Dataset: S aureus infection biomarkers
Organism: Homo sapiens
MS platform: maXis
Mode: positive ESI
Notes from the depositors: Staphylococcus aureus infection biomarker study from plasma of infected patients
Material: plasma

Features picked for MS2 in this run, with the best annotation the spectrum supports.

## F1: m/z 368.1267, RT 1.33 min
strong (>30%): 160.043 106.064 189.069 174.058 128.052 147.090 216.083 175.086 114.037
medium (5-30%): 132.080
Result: Ion C16H22N3O5S+, likely [M+H]+ of C16H21N3O5S; structure open.
Chance of each structure for C16H21N3O5S [M+H]+: CC1(C)SC(C(NC(=O)C(N)c2ccccc2)C(=O)O)NC1C(=O)O, p=0.48 | something else, p=0.52
Peaks: 106.064: C7H8N+ | 114.037: C5H8NS+ | 128.052: C6H10NS+ | 132.080: C9H10N+ | 147.090: C9H11N2+ | 160.043: C6H10NO2S+ | 174.058: C7H12NO2S+ (C9H10N2O3 lost) | 175.086: C10H11N2O+ (C6H11NO4S lost) | 216.083: C13H14NS+ (C3H8N2O5 lost)

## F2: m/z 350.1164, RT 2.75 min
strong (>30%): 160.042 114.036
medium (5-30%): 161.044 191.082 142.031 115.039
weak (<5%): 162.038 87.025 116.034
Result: Ion C16H20N3O4S+, likely [M+H]+ of C16H19N3O4S; structure open.
Chance of each structure for C16H19N3O4S [M+H]+: Ampicillin, CC1(C)SC2C(NC(=O)C(N)c3ccccc3)C(=O)N2C1C(=O)O, p=0.30 | CC1(C)SC(C2NC(=O)C(c3ccccc3)NC2=O)NC1C(=O)O, p=0.13 | something else, p=0.57
Peaks: 114.036: C5H8NS+ | 142.031: C6H8NOS+ | 160.042: C6H10NO2S+ (C10H10N2O2 lost)

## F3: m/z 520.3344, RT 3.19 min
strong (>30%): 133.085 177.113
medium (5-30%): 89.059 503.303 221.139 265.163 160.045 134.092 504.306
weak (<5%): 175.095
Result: Composition C22H50NO12+; not identified further.
Peaks: 89.059: C4H9O2+ | 133.085: C6H13O3+ | 175.095: C8H15O4+ | 221.139: C13H19NO2+• | 265.163: C12H25O6+ | 503.303: C22H47O12+ (NH3 lost)

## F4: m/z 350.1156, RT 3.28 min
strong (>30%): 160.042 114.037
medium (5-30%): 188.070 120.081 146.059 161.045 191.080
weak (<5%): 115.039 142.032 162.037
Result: Ion C16H20N3O4S+, likely [M+H]+ of C16H19N3O4S; structure open.
Chance of each structure for C16H19N3O4S [M+H]+: Ampicillin, CC1(C)SC2C(NC(=O)C(N)c3ccccc3)C(=O)N2C1C(=O)O, p=0.30 | CC1(C)SC(C2NC(=O)C(c3ccccc3)NC2=O)NC1C(=O)O, p=0.13 | something else, p=0.57
Peaks: 114.037: C5H8NS+ | 120.081: C8H10N+ | 146.059: C9H8NO+ | 160.042: C6H10NO2S+ (C10H10N2O2 lost) | 188.070: C11H10NO2+ (C5H10N2O2S lost) | 191.080: C10H11N2O2+ (C6H9NO2S lost)

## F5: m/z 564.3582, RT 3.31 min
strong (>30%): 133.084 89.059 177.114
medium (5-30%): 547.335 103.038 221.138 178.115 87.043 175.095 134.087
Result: Composition C24H54NO13+; not identified further.
Peaks: 87.043: C4H7O2+ | 89.059: C4H9O2+ | 103.038: C4H7O3+ | 133.084: C6H13O3+ | 175.095: C8H15O4+ | 177.114: C11H15NO+• | 221.138: C10H21O5+

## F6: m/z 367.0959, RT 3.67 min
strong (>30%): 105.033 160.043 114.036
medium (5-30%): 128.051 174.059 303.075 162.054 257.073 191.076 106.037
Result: Ion C16H19N2O6S+, likely [M+H]+ of C16H18N2O6S; structure open.
Chance of each structure for C16H18N2O6S [M+H]+: CC1(C)SC(C(NC(=O)C(=O)c2ccccc2)C(=O)O)NC1C(=O)O (in silico), p=0.15 | CC1(C)SC(C(=O)C(NC(=O)c2ccccc2)C(=O)O)NC1C(=O)O (in silico), p=0.05 | something else, p=0.80
Peaks: 105.033: C7H5O+ | 114.036: C5H8NS+ | 160.043: C6H10NO2S+ | 162.054: C9H8NO2+ | 257.073: C14H13N2OS+ (C2H6O5 lost) | 303.075: C12H17NO6S+•

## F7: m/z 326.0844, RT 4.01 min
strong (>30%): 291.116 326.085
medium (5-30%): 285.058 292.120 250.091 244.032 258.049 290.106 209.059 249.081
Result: Level 2: Midazolam | C18H13ClFN3 | [M+H]+ | Cc1ncc2n1-c1ccc(Cl)cc1C(c1ccccc1F)=NC2.
Peaks: 244.032: C14H8ClFN+ (C4H6N2 lost) | 249.081: C16H10FN2+ (C2H4ClN lost) | 285.058: C16H11ClFN2+ (C2H3N lost) | 290.106: C18H13FN3+ (HCl lost) | 291.116: C18H14FN3+• | 326.085: C18H14ClFN3+ (precursor)

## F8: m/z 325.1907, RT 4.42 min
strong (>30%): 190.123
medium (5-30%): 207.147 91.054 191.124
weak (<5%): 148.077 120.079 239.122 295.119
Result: Composition C20H25N2O2+; not identified further.
Peaks: 91.054: C7H7+ | 190.123: C12H16NO+ (C8H9NO lost) | 207.147: C12H19N2O+ (C8H6O lost)

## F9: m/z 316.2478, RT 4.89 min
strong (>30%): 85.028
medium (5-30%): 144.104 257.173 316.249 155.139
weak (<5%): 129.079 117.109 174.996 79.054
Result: Composition C17H34NO4+; not identified further.
Peaks: 85.028: C4H5O2+ | 257.173: C14H25O4+ (C3H9N lost) | 316.249: C17H34NO4+ (precursor)

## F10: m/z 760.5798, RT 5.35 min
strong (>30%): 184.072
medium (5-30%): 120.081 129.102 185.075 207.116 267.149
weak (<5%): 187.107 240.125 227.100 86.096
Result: Fragments are those of a phosphatidylcholine. Mass fits PC 34:1, C42H82NO8P, as [M+H]+. Sum composition; the individual chains are not resolved.
Peaks: 120.081: C8H10N+ | 184.072: C5H15NO4P+ | 207.116: C16H15+

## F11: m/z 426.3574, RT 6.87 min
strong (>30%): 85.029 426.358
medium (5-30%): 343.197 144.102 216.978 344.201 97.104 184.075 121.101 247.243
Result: Composition C25H48NO4+; not identified further. Likely class: Fatty Acyls.
Peaks: 85.029: C4H5O2+ | 121.101: C9H13+ | 144.102: C7H14NO2+ | 426.358: C25H48NO4+ (precursor)

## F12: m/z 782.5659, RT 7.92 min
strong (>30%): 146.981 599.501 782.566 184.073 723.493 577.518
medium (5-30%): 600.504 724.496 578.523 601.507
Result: Lipid PC 34:1 (C42H82NO8P, [M+Na]+); chains and positions are not fixed.
Peaks: 146.981: C2H5NaO4P+ | 577.518: C37H69O4+ | 723.493: C39H73NaO8P+ (C3H9N lost) | 782.566: C42H82NNaO8P+ (precursor)
